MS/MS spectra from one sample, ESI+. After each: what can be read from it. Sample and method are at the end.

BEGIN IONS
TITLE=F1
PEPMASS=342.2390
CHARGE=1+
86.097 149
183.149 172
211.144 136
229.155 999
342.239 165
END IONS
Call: [M+H]+, C17H31N3O4, CCC(C)C(N)C(=O)N1CCCC1C(=O)NC(C(=O)O)C(C)CC, diprotin A [level 2] No standard was run, so an isomer is possible. Elutes at 2.4 min.

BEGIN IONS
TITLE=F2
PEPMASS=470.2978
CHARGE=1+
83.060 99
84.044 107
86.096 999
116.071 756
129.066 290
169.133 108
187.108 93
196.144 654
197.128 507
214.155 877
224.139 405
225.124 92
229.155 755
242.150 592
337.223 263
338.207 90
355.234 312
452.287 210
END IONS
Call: Likely formula C22H39N5O6 ([M+H]+, ion C22H40N5O6+). Confidence 0.99. Elutes at 2.4 min.
Structure candidates for C22H39N5O6 [M+H]+, most likely first: Gln-Leu-Leu-Pro, CC(C)CC(NC(=O)C(N)CCC(N)=O)C(=O)NC(CC(C)C)C(=O)N1CCCC1C(=O)O, p=0.10 | something else, p=0.90

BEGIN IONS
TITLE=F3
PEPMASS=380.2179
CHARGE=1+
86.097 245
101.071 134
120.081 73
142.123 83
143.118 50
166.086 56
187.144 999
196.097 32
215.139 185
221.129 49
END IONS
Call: Likely formula C19H29N3O5 ([M+H]+, ion C19H30N3O5+). Confidence 0.98. Elutes at 2.4 min.
Structure candidates for C19H29N3O5 [M+H]+, most likely first: Thr-Ile-Phe, CCC(C)C(NC(=O)C(N)C(C)O)C(=O)NC(Cc1ccccc1)C(=O)O, p=0.44 | Thr-Leu-Phe, CC(C)CC(NC(=O)C(N)C(C)O)C(=O)NC(Cc1ccccc1)C(=O)O, p=0.07 | something else, p=0.49

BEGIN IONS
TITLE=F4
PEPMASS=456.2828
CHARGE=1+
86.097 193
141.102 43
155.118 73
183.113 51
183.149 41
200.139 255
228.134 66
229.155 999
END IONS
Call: The ion is C21H38N5O6+. Confidence 1.00. Elutes at 2.4 min.

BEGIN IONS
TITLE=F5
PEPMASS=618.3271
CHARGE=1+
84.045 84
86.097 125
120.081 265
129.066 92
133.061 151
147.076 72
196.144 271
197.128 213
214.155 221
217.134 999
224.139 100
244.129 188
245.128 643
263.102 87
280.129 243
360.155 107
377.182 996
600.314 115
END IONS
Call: Likely formula C29H43N7O8 ([M+H]+, ion C29H44N7O8+). Confidence 0.98. Elutes at 2.4 min.
Structure candidates for C29H43N7O8 [M+H]+, most likely first: CC(C)CC(NC(=O)C(N)CCC(N)=O)C(=O)N1CCCC1C(=O)NC(Cc1ccccc1)C(=O)NC(CC(N)=O)C(=O)O (in silico), p=0.07 | CCC(C)C(NC(=O)C(N)CCC(N)=O)C(=O)N1CCCC1C(=O)NC(Cc1ccccc1)C(=O)NC(CC(N)=O)C(=O)O (in silico), p=0.04 | something else, p=0.89

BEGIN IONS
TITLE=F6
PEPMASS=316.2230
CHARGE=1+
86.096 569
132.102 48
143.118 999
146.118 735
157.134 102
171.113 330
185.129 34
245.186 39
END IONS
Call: Likely formula C15H29N3O4 ([M+H]+, ion C15H30N3O4+). Confidence 0.99. Elutes at 2.4 min.

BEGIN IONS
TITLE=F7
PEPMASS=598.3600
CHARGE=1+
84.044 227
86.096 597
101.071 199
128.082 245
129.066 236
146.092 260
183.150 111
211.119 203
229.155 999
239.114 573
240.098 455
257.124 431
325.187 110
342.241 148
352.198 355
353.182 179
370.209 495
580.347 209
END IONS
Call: Likely formula C27H47N7O8 ([M+H]+, ion C27H48N7O8+). Confidence 1.00. Elutes at 2.5 min.

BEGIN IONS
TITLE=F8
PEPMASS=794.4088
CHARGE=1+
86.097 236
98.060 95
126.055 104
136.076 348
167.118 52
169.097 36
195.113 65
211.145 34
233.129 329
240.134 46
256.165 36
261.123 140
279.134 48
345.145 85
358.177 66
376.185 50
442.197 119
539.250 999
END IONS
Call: Likely formula C40H55N7O10 ([M+H]+, ion C40H56N7O10+). Confidence 0.96. Elutes at 2.6 min.

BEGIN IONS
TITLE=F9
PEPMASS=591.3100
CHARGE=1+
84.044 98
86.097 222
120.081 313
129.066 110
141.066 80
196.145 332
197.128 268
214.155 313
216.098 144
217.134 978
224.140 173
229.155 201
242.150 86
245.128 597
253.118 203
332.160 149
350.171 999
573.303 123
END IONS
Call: Likely formula C28H42N6O8 ([M+H]+, ion C28H43N6O8+). Confidence 1.00. Elutes at 2.6 min.
Structure candidates for C28H42N6O8 [M+H]+, most likely first: CC(C)CC(NC(=O)C(N)CCC(N)=O)C(=O)N1CCCC1C(=O)NC(Cc1ccccc1)C(=O)NC(CO)C(=O)O (in silico), p=0.06 | CCC(C)C(NC(=O)C(N)CCC(N)=O)C(=O)N1CCCC1C(=O)NC(Cc1ccccc1)C(=O)NC(CO)C(=O)O (in silico), p=0.04 | something else, p=0.90

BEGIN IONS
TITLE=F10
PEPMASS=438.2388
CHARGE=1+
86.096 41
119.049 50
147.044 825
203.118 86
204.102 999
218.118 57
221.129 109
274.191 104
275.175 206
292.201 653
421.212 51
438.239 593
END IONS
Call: Level 3: C25H31N3O4 | [M+H]+ | Dicoumaroyl Spermidine or isomer | O=C(C=Cc1ccc(O)cc1)NCCCCNCCCNC(=O)C=Cc1ccc(O)cc1. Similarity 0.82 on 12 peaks. Elutes at 2.6 min.

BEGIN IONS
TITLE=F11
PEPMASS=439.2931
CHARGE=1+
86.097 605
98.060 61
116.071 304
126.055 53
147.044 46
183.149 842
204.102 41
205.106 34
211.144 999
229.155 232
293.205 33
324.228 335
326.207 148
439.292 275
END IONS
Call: Likely formula C22H38N4O5 ([M+H]+, ion C22H39N4O5+). Confidence 1.00. Elutes at 2.6 min.
Structure candidates for C22H38N4O5 [M+H]+, most likely first: CC(C)CC(N)C(=O)N1CCCC1C(=O)NC(CC(C)C)C(=O)N1CCCC1C(=O)O (in silico), p=0.07 | CCC(C)C(N)C(=O)N1CCCC1C(=O)NC(CC(C)C)C(=O)N1CCCC1C(=O)O (in silico), p=0.04 | CCC(C)C(NC(=O)C1CCCN1C(=O)C(N)CC(C)C)C(=O)N1CCCC1C(=O)O (in silico), p=0.03 | something else, p=0.86

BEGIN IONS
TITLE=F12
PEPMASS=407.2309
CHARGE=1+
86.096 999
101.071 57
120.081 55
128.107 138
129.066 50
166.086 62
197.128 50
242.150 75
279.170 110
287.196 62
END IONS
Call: Likely formula C20H30N4O5 ([M+H]+, ion C20H31N4O5+). Confidence 1.00. Elutes at 2.6 min.
Structure candidates for C20H30N4O5 [M+H]+, most likely first: CC(C)CC(NC(=O)C(C)NC(=O)CN)C(=O)NC(Cc1ccccc1)C(=O)O (in silico), p=0.20 | something else, p=0.80

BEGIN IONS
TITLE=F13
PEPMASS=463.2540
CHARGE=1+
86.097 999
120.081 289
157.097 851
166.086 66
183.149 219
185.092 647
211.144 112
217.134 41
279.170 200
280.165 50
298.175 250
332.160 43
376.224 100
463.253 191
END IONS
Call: Likely formula C23H34N4O6 ([M+H]+, ion C23H35N4O6+). Confidence 0.98. Elutes at 2.6 min.
Structure candidates for C23H34N4O6 [M+H]+, most likely first: CC(C)CC(NC(=O)C1CCCN1C(=O)C(N)CO)C(=O)NC(Cc1ccccc1)C(=O)O (in silico), p=0.16 | something else, p=0.84

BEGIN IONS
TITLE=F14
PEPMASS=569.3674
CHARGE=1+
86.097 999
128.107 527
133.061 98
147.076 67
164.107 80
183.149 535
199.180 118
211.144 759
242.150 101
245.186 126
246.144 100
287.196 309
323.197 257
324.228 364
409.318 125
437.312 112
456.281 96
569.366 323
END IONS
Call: Likely formula C27H48N6O7 ([M+H]+, ion C27H49N6O7+). Confidence 0.99. Elutes at 2.6 min.

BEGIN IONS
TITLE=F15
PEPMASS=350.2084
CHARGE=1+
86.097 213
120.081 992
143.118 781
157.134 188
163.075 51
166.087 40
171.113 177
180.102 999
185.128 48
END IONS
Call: Likely formula C18H27N3O4 ([M+H]+, ion C18H28N3O4+). Confidence 1.00. Elutes at 2.6 min.

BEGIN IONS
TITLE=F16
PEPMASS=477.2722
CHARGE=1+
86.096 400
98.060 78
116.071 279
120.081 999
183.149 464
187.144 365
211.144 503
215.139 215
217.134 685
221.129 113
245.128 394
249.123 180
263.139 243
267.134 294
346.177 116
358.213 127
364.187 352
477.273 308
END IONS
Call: Likely formula C24H36N4O6 ([M+H]+, ion C24H37N4O6+). Confidence 0.96. Elutes at 2.7 min.

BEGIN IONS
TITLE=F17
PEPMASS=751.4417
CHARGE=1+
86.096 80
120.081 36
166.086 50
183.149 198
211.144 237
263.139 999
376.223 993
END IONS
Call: The ion is C40H59N6O8+. Confidence 0.96. Elutes at 2.7 min.

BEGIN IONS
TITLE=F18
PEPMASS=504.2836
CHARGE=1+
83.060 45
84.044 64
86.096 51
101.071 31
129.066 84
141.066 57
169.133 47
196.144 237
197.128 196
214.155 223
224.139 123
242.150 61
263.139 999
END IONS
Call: The ion is C25H38N5O6+. Confidence 0.97. Elutes at 2.7 min.

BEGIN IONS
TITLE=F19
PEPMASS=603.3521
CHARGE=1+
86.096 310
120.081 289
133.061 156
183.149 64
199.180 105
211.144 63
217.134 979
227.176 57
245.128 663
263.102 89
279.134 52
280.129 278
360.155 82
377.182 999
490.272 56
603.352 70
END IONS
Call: Likely formula C30H46N6O7 ([M+H]+, ion C30H47N6O7+). Confidence 0.99. Elutes at 2.8 min.

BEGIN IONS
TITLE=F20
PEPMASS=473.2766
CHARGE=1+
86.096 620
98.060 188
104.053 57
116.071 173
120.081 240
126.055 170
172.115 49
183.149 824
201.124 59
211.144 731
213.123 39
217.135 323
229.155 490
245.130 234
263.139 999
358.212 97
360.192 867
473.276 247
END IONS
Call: Likely formula C25H36N4O5 ([M+H]+, ion C25H37N4O5+). Confidence 0.99. Elutes at 2.8 min.
Structure candidates for C25H36N4O5 [M+H]+, most likely first: CCC(C)C(N)C(=O)N1CCCC1C(=O)N1CCCC1C(=O)NC(Cc1ccccc1)C(=O)O (in silico), p=0.10 | CC(C)CC(N)C(=O)N1CCCC1C(=O)N1CCCC1C(=O)NC(Cc1ccccc1)C(=O)O (in silico), p=0.08 | something else, p=0.82

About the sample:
Organism: Zea mays
Mass spectrometer: Q-Exactive
Preparation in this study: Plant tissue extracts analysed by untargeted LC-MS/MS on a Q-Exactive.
Sample metadata: material: seed; treatment: uninoculated control; time: time point T2
Data set: Corn Time Laps II
Keywords: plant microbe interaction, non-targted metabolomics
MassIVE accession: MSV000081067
